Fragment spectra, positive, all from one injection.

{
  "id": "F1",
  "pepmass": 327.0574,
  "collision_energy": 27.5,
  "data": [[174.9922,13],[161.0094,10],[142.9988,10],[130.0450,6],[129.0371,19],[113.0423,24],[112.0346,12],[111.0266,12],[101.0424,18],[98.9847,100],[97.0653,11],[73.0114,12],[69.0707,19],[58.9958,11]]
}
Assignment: Not annotated.

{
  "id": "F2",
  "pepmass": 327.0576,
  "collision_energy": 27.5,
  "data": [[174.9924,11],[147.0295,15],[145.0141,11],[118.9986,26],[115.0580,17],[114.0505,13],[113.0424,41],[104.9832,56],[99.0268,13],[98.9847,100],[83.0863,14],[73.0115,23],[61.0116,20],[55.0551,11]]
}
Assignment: Unknown.

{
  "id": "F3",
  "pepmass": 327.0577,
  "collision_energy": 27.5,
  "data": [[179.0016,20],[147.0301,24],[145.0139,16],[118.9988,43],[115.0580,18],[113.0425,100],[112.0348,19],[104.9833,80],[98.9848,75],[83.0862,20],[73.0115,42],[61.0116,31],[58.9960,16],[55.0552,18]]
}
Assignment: Unassigned.

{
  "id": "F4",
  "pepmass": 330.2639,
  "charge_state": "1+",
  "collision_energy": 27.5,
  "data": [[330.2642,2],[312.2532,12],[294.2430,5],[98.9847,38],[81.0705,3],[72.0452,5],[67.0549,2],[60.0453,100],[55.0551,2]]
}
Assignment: Fragment formulas: 312.2532 C18H34NO3+, 72.0452 C3H6NO+, 60.0453 C2H6NO+. Composition C18H36NO4+; not identified further. Confidence 1.00.

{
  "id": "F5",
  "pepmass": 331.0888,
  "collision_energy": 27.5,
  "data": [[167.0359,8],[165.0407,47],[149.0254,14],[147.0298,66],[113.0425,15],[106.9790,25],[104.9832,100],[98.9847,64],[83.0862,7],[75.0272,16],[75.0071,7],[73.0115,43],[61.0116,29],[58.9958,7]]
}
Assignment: No annotation.

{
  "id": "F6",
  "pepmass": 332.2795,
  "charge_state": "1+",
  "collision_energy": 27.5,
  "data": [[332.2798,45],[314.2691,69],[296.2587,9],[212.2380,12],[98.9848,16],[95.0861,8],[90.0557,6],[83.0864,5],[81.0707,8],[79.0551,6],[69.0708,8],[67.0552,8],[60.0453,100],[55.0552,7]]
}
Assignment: Assigned ions: 314.2691 C18H36NO3+, 296.2587 C18H34NO2+, 212.2380 C14H30N+, 60.0453 C2H6NO+. Ion C18H38NO4+, likely [M+H]+ of C18H37NO4; structure open. Confidence 0.93.
Structure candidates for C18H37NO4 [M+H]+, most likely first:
- OCC(O)CCCCCCCCCCC1CCC(O)C(CO)N1 (0.14)
- not listed (0.86)

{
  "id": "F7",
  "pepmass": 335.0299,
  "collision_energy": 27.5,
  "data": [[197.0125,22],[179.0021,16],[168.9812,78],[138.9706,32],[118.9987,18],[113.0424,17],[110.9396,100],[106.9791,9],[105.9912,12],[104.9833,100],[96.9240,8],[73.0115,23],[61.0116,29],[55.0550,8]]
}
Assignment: Unknown.

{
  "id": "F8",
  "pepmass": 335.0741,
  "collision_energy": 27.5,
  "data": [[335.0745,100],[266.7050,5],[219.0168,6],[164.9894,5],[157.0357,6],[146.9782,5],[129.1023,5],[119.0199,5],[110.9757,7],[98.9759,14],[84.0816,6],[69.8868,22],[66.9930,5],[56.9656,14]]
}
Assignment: No confident match or formula.

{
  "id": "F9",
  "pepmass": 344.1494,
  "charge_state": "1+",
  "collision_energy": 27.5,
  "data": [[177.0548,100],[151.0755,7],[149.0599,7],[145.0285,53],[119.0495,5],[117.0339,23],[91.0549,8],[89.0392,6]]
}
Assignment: Assigned ions: 177.0548 C10H9O3+, 145.0285 C9H5O2+. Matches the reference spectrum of n-feruloyl-3-methoxytyramine. Formula C19H21NO5, ion [M+H]+, structure COc1cc(C=CC(O)=NCCc2ccc(O)c(OC)c2)ccc1O. Class: Phenylpropanoids and polyketides > Cinnamic acids and derivatives. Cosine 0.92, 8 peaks.

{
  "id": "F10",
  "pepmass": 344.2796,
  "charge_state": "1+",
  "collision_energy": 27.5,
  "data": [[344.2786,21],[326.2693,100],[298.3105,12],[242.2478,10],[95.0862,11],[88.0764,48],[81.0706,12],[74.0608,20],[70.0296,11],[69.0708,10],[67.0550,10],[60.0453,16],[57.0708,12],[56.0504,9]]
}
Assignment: Main product ions: 326.2693 C19H36NO3+, 88.0764 C4H10NO+. Composition C19H38NO4+; not identified further. Confidence 1.00.

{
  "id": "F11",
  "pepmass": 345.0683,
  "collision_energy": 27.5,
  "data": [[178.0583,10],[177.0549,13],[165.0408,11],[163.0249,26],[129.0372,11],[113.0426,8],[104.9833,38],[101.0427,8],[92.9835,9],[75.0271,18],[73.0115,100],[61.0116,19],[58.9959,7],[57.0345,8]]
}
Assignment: No annotation.

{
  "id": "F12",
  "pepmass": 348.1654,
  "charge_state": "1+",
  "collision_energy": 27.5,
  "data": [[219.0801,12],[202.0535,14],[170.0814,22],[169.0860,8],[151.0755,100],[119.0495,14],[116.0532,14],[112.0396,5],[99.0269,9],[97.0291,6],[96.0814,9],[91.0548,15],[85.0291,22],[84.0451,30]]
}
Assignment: Fragments: 151.0755 C9H11O2+, 85.0291 C4H5O2+. Composition C15H26NO8+; not identified further. Confidence 1.00.

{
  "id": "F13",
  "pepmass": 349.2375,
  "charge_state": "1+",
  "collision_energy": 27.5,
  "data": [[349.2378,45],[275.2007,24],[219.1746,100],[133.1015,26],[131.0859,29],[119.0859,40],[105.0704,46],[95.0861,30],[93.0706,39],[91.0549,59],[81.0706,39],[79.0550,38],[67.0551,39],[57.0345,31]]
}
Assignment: Fragments: 219.1746 C15H23O+, 119.0859 C9H11+, 105.0704 C8H9+, 91.0549 C7H7+, 81.0706 C6H9+, 67.0551 C5H7+. Composition C21H33O4+; not identified further. Confidence 0.98.

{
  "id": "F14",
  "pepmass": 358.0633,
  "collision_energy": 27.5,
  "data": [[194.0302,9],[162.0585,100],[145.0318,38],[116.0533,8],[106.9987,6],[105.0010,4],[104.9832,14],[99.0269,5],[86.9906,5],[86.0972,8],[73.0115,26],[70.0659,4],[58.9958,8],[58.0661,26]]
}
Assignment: Unknown.

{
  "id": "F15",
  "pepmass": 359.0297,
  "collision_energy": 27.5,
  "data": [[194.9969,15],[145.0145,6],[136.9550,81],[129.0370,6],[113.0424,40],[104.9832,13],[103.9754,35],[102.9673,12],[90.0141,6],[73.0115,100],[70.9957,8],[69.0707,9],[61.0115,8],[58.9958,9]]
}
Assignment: No confident match or formula.

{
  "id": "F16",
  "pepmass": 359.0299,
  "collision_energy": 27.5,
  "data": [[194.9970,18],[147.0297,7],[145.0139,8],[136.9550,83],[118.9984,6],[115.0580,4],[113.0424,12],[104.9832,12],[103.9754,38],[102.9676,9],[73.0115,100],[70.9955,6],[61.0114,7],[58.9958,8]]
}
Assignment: Unassigned.

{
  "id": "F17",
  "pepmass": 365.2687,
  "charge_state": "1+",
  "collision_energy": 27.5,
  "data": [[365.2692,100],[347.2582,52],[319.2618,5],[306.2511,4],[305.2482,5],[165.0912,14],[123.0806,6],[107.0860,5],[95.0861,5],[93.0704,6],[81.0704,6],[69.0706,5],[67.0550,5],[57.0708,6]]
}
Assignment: Fragments: 347.2582 C22H35O3+, 165.0912 C10H13O2+. Composition C22H37O4+; not identified further. Confidence 0.99.

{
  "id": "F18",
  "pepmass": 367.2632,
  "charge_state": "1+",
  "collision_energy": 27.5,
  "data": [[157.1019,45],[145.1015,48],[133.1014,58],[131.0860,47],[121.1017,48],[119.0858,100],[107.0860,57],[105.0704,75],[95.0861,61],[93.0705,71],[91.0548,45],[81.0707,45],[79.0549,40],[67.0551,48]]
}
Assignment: Fragment formulas: 133.1014 C10H13+, 119.0858 C9H11+, 107.0860 C8H11+, 105.0704 C8H9+, 95.0861 C7H11+, 93.0705 C7H9+. Composition C25H35O2+; not identified further. Class: Prenol lipids. Confidence 0.99.
Structure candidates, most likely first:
- CC(C=O)=CC=CC=C(C)C=CC=C(C)C=CC1C(C)=CC(O)CC1(C)C as [M+H]+ (0.19)
- CC(C=O)=CC=CC=C(C)C=CC=C(C)C=CC1(O)C(C)(C)CCCC1(C)O as [M+H-H2O]+ (0.08)
- not listed (0.73)

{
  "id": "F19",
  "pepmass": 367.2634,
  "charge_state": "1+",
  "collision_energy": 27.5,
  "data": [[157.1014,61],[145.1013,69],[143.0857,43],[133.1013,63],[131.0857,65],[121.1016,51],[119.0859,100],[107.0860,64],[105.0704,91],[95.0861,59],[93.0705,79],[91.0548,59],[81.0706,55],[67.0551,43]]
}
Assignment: Fragments: 119.0859 C9H11+, 105.0704 C8H9+. Composition C25H35O2+; not identified further. Class: Prenol lipids. Confidence 0.99.
Structure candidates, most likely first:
- CC(C=O)=CC=CC=C(C)C=CC=C(C)C=CC1C(C)=CC(O)CC1(C)C as [M+H]+ (0.19)
- CC(C=O)=CC=CC=C(C)C=CC=C(C)C=CC1(O)C(C)(C)CCCC1(C)O as [M+H-H2O]+ (0.08)
- not listed (0.73)

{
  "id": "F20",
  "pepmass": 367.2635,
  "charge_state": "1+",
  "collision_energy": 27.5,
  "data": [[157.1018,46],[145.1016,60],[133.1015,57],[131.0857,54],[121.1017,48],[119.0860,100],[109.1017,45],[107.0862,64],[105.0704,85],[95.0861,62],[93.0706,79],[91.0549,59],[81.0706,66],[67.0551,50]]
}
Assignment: Fragment formulas: 119.0860 C9H11+, 105.0704 C8H9+. Composition C25H35O2+; not identified further. Class: Prenol lipids. Confidence 0.99.
Structure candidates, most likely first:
- CC(C=O)=CC=CC=C(C)C=CC=C(C)C=CC1C(C)=CC(O)CC1(C)C as [M+H]+ (0.19)
- CC(C=O)=CC=CC=C(C)C=CC=C(C)C=CC1(O)C(C)(C)CCCC1(C)O as [M+H-H2O]+ (0.08)
- not listed (0.73)

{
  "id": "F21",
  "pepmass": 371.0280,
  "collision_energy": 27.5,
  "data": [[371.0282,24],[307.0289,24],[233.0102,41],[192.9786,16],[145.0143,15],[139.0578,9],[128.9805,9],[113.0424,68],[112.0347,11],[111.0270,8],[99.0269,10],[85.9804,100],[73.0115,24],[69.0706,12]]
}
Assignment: Unassigned.

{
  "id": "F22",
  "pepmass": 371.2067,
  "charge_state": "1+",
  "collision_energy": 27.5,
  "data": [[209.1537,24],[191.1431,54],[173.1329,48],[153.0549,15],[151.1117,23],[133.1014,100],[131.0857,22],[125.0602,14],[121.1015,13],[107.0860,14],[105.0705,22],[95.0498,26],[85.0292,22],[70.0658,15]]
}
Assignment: Fragment formulas: 209.1537 C13H21O2+, 191.1431 C13H19O+, 173.1329 C13H17+, 151.1117 C10H15O+, 133.1014 C10H13+, 95.0498 C6H7O+. Precursor ion composition C19H31O7+; no structure assigned.

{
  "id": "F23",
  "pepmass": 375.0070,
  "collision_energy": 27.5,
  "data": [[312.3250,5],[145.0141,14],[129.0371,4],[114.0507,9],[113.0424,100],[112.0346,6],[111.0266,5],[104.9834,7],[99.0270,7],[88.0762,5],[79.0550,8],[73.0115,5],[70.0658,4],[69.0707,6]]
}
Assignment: No annotation.

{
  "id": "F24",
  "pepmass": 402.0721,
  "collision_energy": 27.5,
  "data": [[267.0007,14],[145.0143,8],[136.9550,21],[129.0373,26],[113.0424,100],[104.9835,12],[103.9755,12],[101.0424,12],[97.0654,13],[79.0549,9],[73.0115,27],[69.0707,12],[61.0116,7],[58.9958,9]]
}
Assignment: Not annotated.

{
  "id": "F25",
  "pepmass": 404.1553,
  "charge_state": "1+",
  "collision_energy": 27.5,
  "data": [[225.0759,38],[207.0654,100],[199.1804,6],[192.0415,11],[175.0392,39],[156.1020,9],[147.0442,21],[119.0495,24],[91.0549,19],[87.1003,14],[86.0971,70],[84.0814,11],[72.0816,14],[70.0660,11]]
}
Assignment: Main product ions: 207.0654 C11H11O4+, 175.0392 C10H7O3+. Composition C17H26NO10+; not identified further. Confidence 1.00.

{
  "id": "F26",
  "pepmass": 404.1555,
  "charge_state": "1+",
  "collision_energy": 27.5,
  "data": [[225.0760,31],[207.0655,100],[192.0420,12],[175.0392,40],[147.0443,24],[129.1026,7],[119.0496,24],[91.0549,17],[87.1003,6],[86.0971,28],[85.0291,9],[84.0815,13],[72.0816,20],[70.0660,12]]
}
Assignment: Assigned ions: 225.0760 C11H13O5+, 207.0655 C11H11O4+, 175.0392 C10H7O3+. Composition C17H26NO10+; not identified further. Confidence 1.00.

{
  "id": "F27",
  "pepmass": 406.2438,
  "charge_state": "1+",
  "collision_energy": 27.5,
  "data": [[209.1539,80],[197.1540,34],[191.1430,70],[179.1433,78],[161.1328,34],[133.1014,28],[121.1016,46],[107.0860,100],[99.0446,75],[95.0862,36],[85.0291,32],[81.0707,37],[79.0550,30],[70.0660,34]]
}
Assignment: Main product ions: 209.1539 C13H21O2+, 179.1433 C12H19O+, 107.0860 C8H11+, 99.0446 C5H7O2+. Composition C19H36NO8+; not identified further. Confidence 1.00.

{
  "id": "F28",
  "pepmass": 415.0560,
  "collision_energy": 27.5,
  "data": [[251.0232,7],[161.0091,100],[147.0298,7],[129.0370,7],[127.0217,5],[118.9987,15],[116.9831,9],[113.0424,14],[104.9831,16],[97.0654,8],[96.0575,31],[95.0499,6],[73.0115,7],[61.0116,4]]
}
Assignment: No confident match or formula.

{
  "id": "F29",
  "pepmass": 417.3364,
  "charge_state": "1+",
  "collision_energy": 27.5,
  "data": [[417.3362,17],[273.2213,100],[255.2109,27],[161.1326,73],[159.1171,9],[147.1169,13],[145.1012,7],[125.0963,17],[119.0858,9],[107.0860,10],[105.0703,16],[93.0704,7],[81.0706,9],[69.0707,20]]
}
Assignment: Fragments: 273.2213 C19H29O+, 255.2109 C19H27+, 161.1326 C12H17+, 69.0707 C5H9+. C27H44O3, seen as [M+H]+. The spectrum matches Tigogenin, CC1CCC2(OC1)OC1CC3C4CCC5CC(O)CCC5(C)C4CCC3(C)C1C2C (MSI level 2). Class: Lipids and lipid-like molecules > Prenol lipids.

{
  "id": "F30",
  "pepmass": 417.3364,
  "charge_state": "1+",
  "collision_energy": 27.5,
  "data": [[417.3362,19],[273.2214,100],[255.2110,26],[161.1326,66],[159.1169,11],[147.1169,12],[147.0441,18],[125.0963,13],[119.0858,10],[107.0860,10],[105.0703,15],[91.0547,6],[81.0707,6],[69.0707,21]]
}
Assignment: Assigned ions: 273.2214 C19H29O+, 255.2110 C19H27+, 161.1326 C12H17+. C27H44O3, seen as [M+H]+. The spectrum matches Tigogenin, CC1CCC2(OC1)OC1CC3C4CCC5CC(O)CCC5(C)C4CCC3(C)C1C2C (MSI level 2). (Prenol lipids).

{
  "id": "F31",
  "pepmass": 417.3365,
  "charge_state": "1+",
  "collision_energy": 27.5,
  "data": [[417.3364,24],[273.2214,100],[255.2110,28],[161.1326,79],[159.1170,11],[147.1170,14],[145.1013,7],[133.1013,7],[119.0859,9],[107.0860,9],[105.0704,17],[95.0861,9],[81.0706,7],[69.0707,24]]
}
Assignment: Main product ions: 273.2214 C19H29O+, 255.2110 C19H27+, 161.1326 C12H17+. Level 2: Tigogenin | C27H44O3 | [M+H]+ | CC1CCC2(OC1)OC1CC3C4CCC5CC(O)CCC5(C)C4CCC3(C)C1C2C. (Prenol lipids).

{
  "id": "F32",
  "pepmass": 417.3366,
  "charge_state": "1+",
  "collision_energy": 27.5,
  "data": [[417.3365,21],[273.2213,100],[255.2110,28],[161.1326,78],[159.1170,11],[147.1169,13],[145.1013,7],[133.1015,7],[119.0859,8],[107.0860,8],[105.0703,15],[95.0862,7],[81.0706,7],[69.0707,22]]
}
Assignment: Fragment formulas: 273.2213 C19H29O+, 161.1326 C12H17+. Putatively Tigogenin (C27H44O3, [M+H]+): CC1CCC2(OC1)OC1CC3C4CCC5CC(O)CCC5(C)C4CCC3(C)C1C2C. Class: Lipids and lipid-like molecules > Prenol lipids.

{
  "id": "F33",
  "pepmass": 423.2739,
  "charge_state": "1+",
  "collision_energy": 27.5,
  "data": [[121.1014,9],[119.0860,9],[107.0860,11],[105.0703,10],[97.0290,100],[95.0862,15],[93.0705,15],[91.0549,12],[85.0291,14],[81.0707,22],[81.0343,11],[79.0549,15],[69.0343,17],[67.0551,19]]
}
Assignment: Main product ions: 97.0290 C5H5O2+, 93.0705 C7H9+, 81.0707 C6H9+, 79.0549 C6H7+, 69.0343 C4H5O+, 67.0551 C5H7+. Composition C24H39O6+; not identified further. Confidence 0.98.

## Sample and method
Organism listed for the study: Allium macrostemon
Mass spectrometer: Q Exactive
Project: Reference metabolome of Allium macrostemon, several tissues, redundant spectra removed
